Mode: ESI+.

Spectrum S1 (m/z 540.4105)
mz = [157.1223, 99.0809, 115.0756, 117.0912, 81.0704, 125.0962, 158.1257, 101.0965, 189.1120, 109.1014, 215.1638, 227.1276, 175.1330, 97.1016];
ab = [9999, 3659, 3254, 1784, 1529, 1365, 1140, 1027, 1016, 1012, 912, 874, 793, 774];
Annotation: Ion C27H58NO9+, likely [M+NH4]+ of C27H54O9; structure open. Likely class: Organooxygen compounds. It comes off at 5.1 min.
Peak formulas, by exact mass: 81.0704: C6H9+ | 97.1016: C7H13+ | 99.0809: C6H11O+ | 101.0965: C6H13O+ | 109.1014: C8H13+ | 115.0756: C6H11O2+ | 117.0912: C6H13O2+ | 157.1223: C9H17O2+ | 175.1330: C9H19O3+ | 189.1120: C9H17O4+ | 215.1638: C12H23O3+ | 227.1276: C12H19O4+
Chance of each structure for C27H54O9 [M+NH4]+: 20% C=CCOCC(C)OCC(C)OCC(C)OCC(C)OCC(C)OCC(C)OCC(C)OCC(C)O (in silico) | 80% none of these

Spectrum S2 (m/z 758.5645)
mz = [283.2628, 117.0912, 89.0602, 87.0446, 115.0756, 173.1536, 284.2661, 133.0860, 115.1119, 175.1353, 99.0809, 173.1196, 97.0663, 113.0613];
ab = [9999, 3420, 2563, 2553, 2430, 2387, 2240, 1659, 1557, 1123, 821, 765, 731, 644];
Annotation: Ion C38H80NO13+, likely [M+NH4]+ of C38H76O13; structure open. It comes off at 5.8 min.
Peak formulas, by exact mass: 87.0446: C4H7O2+ | 89.0602: C4H9O2+ | 99.0809: C6H11O+ | 115.0756: C6H11O2+ | 115.1119: C7H15O+ | 117.0912: C6H13O2+ | 133.0860: C6H13O3+ | 173.1536: C10H21O2+ | 175.1353: C12H17N+• | 283.2628: C18H35O2+
Chance of each structure for C38H76O13 [M+NH4]+: 37% CCCCCCCCCCCCCCCC(=O)OCCOCCOCCOCCOCCOCCOCCOCCOCCOCCOCCO | 63% none of these

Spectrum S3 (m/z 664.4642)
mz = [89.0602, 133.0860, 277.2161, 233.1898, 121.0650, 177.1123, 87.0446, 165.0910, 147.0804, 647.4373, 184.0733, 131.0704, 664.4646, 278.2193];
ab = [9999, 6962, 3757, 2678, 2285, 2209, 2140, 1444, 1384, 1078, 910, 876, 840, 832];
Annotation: Ion C34H66NO11+, likely [M+NH4]+ of C34H62O11; structure open. It comes off at 5.3 min.
Peak formulas, by exact mass: 87.0446: C4H7O2+ | 89.0602: C4H9O2+ | 121.0650: C8H9O+ | 131.0704: C6H11O3+ | 133.0860: C6H13O3+ | 147.0804: C10H11O+ | 165.0910: C10H13O2+ | 177.1123: C8H17O4+ | 233.1898: C16H25O+ | 277.2161: C18H29O2+ | 647.4373: C34H63O11+ | 664.4646: precursor
Chance of each structure for C34H62O11 [M+NH4]+: 28% Oxtoxynol-10, CC(C)(C)CC(C)(C)c1ccc(OCCOCCOCCOCCOCCOCCOCCOCCOCCOCCO)cc1 | 10% CCCCCCCCc1ccc(OCCOCCOCCOCCOCCOCCOCCOCCOCCOCCO)cc1 | 62% none of these

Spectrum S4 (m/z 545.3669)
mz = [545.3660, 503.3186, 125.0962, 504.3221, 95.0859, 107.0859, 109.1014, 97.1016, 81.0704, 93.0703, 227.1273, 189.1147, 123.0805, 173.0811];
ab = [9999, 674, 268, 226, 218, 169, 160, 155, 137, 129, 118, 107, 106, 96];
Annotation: Ion C27H54NaO9+, likely [M+Na]+ of C27H54O9; structure open. Likely class: Organooxygen compounds. Another ion of the same compound would help confirm this. It comes off at 5.1 min.
Peak formulas, by exact mass: 81.0704: C6H9+ | 93.0703: C7H9+ | 95.0859: C7H11+ | 97.1016: C7H13+ | 107.0859: C8H11+ | 109.1014: C8H13+ | 173.0811: C8H13O4+ | 227.1273: C12H19O4+ | 503.3186: C24H48NaO9+ | 545.3660: precursor

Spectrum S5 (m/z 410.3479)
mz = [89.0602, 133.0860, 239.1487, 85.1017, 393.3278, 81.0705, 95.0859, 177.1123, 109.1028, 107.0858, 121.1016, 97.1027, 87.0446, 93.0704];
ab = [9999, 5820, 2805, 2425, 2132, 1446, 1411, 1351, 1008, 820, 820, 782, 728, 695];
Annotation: Ion C21H48NO6+, likely [M+NH4]+ of C21H44O6; structure open. Likely class: Organooxygen compounds. It comes off at 5.4 min.
Peak formulas, by exact mass: 81.0705: C6H9+ | 85.1017: C6H13+ | 87.0446: C4H7O2+ | 93.0704: C7H9+ | 95.0859: C7H11+ | 107.0858: C8H11+ | 121.1016: C9H13+ | 239.1487: C10H23O6+
Chance of each structure for C21H44O6 [M+NH4]+: 22% 2-[2-[2-[2-(2-undecoxyethoxy)ethoxy]ethoxy]ethoxy]ethanol, CCCCCCCCCCCOCCOCCOCCOCCOCCO | 13% CCCCCCCCCC(C)OCCOCCOCCOCCOCCO | 65% none of these

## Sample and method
Listed for the study as a whole: Homo sapiens, environmental samples
Acquired on: Orbitrap (Q-Exactive)
Preparation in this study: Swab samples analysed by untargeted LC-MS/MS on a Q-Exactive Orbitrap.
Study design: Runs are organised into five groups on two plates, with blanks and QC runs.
Sample: material: swab
